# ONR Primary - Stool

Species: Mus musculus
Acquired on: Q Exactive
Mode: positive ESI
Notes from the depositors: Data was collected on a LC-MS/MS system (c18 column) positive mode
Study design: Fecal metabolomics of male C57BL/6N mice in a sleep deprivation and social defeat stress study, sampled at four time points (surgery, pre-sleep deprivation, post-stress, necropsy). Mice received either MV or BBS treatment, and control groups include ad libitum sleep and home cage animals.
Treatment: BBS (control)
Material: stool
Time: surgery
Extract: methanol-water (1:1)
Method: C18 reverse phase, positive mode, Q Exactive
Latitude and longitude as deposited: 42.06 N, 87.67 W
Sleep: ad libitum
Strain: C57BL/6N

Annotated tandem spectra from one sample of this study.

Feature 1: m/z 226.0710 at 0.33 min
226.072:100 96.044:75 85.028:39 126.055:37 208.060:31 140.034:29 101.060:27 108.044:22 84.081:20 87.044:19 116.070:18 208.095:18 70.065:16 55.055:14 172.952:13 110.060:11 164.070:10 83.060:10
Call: Ion formula C10H12NO5+; adduct and structure open.
Peaks:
55.055: C4H7+ (loss of C6H5NO5)
70.065: C4H8N+ (loss of C6H4O5)
85.028: C4H5O2+ (loss of C6H7NO3)
87.044: C4H7O2+ (loss of C6H5NO3)
96.044: C5H6NO+ (loss of C5H6O4)
101.060: C5H9O2+ (loss of C5H3NO3)
108.044: C6H6NO+ (loss of C4H6O4)
110.060: C6H8NO+ (loss of C4H4O4)
126.055: C6H8NO2+ (loss of C4H4O3)
140.034: C6H6NO3+ (loss of C4H6O2)
164.070: C9H10NO2+ (loss of CH2O3)
208.060: C10H10NO4+ (loss of H2O)
226.072: precursor

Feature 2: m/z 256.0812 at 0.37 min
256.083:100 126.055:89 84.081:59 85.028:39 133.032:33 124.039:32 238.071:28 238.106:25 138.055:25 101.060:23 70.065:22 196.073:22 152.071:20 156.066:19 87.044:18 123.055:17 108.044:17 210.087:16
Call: Ion formula C11H14NO6+; adduct and structure open.
Structure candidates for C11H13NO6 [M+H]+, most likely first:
ribosylnicotinic acid, O=C([O-])c1ccc[n+](C2OC(CO)C(O)C2O)c1: 0.27
2-(3-hydroxy-2-methyl-4-oxo-1-pyridinyl)pentanedioic acid, Cc1c(O)c(=O)ccn1C(CCC(=O)O)C(=O)O: 0.07
Diroximel, COC(=O)C=CC(=O)OCCN1C(=O)CCC1=O: 0.06
other: 0.60
Peaks:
70.065: C4H8N+ (loss of C7H6O6)
84.081: C5H10N+ (loss of C6H4O6)
85.028: C4H5O2+ (loss of C7H9NO4)
87.044: C4H7O2+ (loss of C7H7NO4)
101.060: C5H9O2+ (loss of C6H5NO4)
108.044: C6H6NO+ (loss of C5H8O5)
124.039: C6H6NO2+ (loss of C5H8O4)
126.055: C6H8NO2+ (loss of C5H6O4)
138.055: C7H8NO2+ (loss of C4H6O4)
152.071: C8H10NO2+ (loss of C3H4O4)
156.066: C7H10NO3+ (loss of C4H4O3)
196.073: C10H12O4+•
238.071: C11H12NO5+ (loss of H2O)
256.083: precursor

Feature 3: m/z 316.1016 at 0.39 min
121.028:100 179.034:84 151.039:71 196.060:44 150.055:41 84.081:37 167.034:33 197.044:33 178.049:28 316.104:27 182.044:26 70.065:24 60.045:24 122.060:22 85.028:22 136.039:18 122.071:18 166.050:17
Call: Best ion formula, uncertain: C13H18NO8+.
Structure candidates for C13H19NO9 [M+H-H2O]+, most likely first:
5-N-Acetyl-9-O-acetyl-2-deoxy-2,3-didehydro-neuraminic acid, CC(=O)NC1C(O)C=C(C(=O)O)OC1C(O)C(O)COC(C)=O: 0.12
other: 0.88
Peaks:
60.045: C2H6NO+
70.065: C4H8N+
84.081: C5H10N+
85.028: C4H5O2+
121.028: C7H5O2+ (loss of C6H13NO6)
122.060: C7H8NO+ (loss of C6H10O7)
136.039: C7H6NO2+ (loss of C6H12O6)
150.055: C8H8NO2+ (loss of C5H10O6)
151.039: C8H7O3+ (loss of C5H11NO5)
166.050: C8H8NO3+ (loss of C5H10O5)
167.034: C8H7O4+ (loss of C5H11NO4)
178.049: C9H8NO3+ (loss of C4H10O5)
179.034: C9H7O4+ (loss of C4H11NO4)
182.044: C8H8NO4+ (loss of C5H10O4)
196.060: C9H10NO4+ (loss of C4H8O4)
197.044: C9H9O5+ (loss of C4H9NO3)
316.104: precursor

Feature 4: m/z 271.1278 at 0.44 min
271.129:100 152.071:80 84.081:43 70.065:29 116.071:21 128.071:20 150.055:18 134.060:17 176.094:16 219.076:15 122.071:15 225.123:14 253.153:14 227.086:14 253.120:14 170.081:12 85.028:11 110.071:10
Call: C12H19N2O5+ fits the precursor and fragments; [M+H]+ of C12H18N2O5. Structure not assigned.
Peaks:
70.065: C4H8N+
84.081: C5H10N+ (loss of C7H9NO5)
85.028: C4H5O2+ (loss of C8H14N2O3)
116.071: C5H10NO2+ (loss of C7H9NO3)
128.071: C6H10NO2+ (loss of C6H9NO3)
134.060: C8H8NO+ (loss of C4H11NO4)
150.055: C8H8NO2+ (loss of C4H11NO3)
152.071: C8H10NO2+ (loss of C4H9NO3)
170.081: C8H12NO3+ (loss of C4H7NO2)
176.094: C10H12N2O+•
219.076: C11H11N2O3+ (loss of CH8O2)
225.123: C11H17N2O3+ (loss of CH2O2)
271.129: precursor

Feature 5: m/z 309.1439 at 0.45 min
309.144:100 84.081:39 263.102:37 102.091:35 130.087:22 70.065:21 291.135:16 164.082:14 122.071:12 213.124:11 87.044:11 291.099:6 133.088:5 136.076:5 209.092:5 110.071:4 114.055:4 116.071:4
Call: Best ion formula, uncertain: C15H21N2O5+. Another ion of the same compound would help confirm this.
Peaks:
70.065: C4H8N+
84.081: C5H10N+
87.044: C4H7O2+
102.091: C5H12NO+
114.055: C5H8NO2+ (loss of C10H13NO3)
116.071: C5H10NO2+ (loss of C10H11NO3)
130.087: C6H12NO2+ (loss of C9H9NO3)
133.088: C9H11N+•
136.076: C8H10NO+ (loss of C7H11NO4)
164.082: C10H12O2+•
209.092: C10H13N2O3+ (loss of C5H8O2)
213.124: C10H17N2O3+ (loss of C5H4O2)
263.102: C13H15N2O4+ (loss of C2H6O)
291.135: C15H19N2O4+ (loss of H2O)
309.144: precursor

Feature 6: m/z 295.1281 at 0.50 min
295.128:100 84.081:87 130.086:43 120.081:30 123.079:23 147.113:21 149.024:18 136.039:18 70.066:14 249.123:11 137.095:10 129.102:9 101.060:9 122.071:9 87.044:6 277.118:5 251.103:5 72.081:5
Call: Best ion formula, uncertain: C14H19N2O5+.
Peaks:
70.066: C4H8N+
72.081: C4H10N+
84.081: C5H10N+
87.044: C4H7O2+
101.060: C5H9O2+ (loss of C9H10N2O3)
120.081: C8H10N+ (loss of C6H9NO5)
129.102: C6H13N2O+ (loss of C8H6O4)
130.086: C6H12NO2+ (loss of C8H7NO3)
136.039: C7H6NO2+ (loss of C7H13NO3)
147.113: C6H15N2O2+ (loss of C8H4O3)
149.024: C8H5O3+ (loss of C6H14N2O2)
249.123: C13H17N2O3+ (loss of CH2O2)
251.103: C12H15N2O4+ (loss of C2H4O)
277.118: C14H17N2O4+ (loss of H2O)
295.128: precursor

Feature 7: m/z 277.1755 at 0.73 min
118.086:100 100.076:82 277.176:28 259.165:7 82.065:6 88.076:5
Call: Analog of 2-Amino-4-ethoxy-3-hydroxybutanoic acid (CCOCC(O)C(N)C(=O)O); mass difference +113.0841, +C6H11NO. Formula C12H24N2O5, [M+H]+. Treat the relationship as a lead only.
Peaks:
82.065: C5H8N+ (loss of C7H17NO5)
88.076: C4H10NO+ (loss of C8H15NO4)
100.076: C5H10NO+ (loss of C7H15NO4)
118.086: C5H12NO2+ (loss of C7H13NO3)
259.165: C12H23N2O4+ (loss of H2O)
277.176: precursor

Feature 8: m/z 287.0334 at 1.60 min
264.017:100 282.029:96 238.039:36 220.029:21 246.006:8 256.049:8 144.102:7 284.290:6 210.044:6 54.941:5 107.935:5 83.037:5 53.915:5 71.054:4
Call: No annotation.

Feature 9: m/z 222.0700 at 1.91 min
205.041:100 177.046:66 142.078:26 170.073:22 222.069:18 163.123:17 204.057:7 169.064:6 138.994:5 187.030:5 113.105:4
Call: Ion formula C12H13ClNO+; adduct and structure open.
Peaks:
138.994: C7H4ClO+ (loss of C5H9N)
142.078: C11H10+•
177.046: C11H10Cl+ (loss of CH3NO)
204.057: C12H11ClN+ (loss of H2O)
205.041: C12H10ClO+ (loss of NH3)
222.069: precursor

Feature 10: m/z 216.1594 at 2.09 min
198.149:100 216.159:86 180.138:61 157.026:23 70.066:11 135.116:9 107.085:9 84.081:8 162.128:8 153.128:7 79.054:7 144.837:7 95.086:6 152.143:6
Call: Level 3: related to the [M+H]+ ion of swainsonine, OC1CN2CCCC(O)C2C1O, with +C3H6 (+42.0470 Da). So [M+H]+ of C11H21NO3. The formula is firmer than the structure.
Peaks:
70.066: C4H8N+ (loss of C7H14O3)
79.054: C6H7+ (loss of C5H15NO3)
84.081: C5H10N+ (loss of C6H12O3)
135.116: C10H15+ (loss of CH7NO3)
152.143: C10H18N+ (loss of CH2O2 + H2O)
162.128: C11H16N+ (loss of 3 H2O)
180.138: C11H18NO+ (loss of 2 H2O)
198.149: C11H20NO2+ (loss of H2O)
216.159: precursor

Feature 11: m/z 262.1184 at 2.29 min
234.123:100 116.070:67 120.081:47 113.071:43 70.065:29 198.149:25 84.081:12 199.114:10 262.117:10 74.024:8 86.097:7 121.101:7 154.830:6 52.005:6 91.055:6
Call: Best ion formula, uncertain: C13H16N3O3+.
Peaks:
70.065: C4H8N+ (loss of C9H8N2O3)
74.024: C2H4NO2+ (loss of C11H12N2O)
84.081: C5H10N+ (loss of C8H6N2O3)
86.097: C5H12N+ (loss of C8H4N2O3)
91.055: C7H7+ (loss of C6H9N3O3)
113.071: C5H9N2O+ (loss of C8H7NO2)
116.070: C5H10NO2+ (loss of C8H6N2O)
120.081: C8H10N+ (loss of C5H6N2O3)
121.101: C9H13+ (loss of C4H3N3O3)
234.123: C12H16N3O2+ (loss of CO)
262.117: precursor

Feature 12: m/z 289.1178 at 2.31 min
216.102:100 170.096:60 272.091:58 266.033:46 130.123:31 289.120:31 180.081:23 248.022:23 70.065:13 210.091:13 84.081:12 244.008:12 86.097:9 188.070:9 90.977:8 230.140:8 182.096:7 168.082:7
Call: Likely formula C15H16N2O4 ([M+H]+, ion C15H17N2O4+).
Structure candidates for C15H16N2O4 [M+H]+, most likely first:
O=C(O)CCC1NC(C(=O)O)Cc2c1[nH]c1ccccc21: 0.26
other: 0.74
Peaks:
70.065: C4H8N+
84.081: C5H10N+
86.097: C5H12N+
170.096: C12H12N+ (loss of C3H5NO4)
180.081: C13H10N+ (loss of C2H7NO4)
182.096: C13H12N+ (loss of C2H5NO4)
188.070: C11H10NO2+ (loss of C4H7NO2)
210.091: C14H12NO+ (loss of CH5NO3)
216.102: C13H14NO2+ (loss of C2H3NO2)
272.091: C15H14NO4+ (loss of NH3)
289.120: precursor
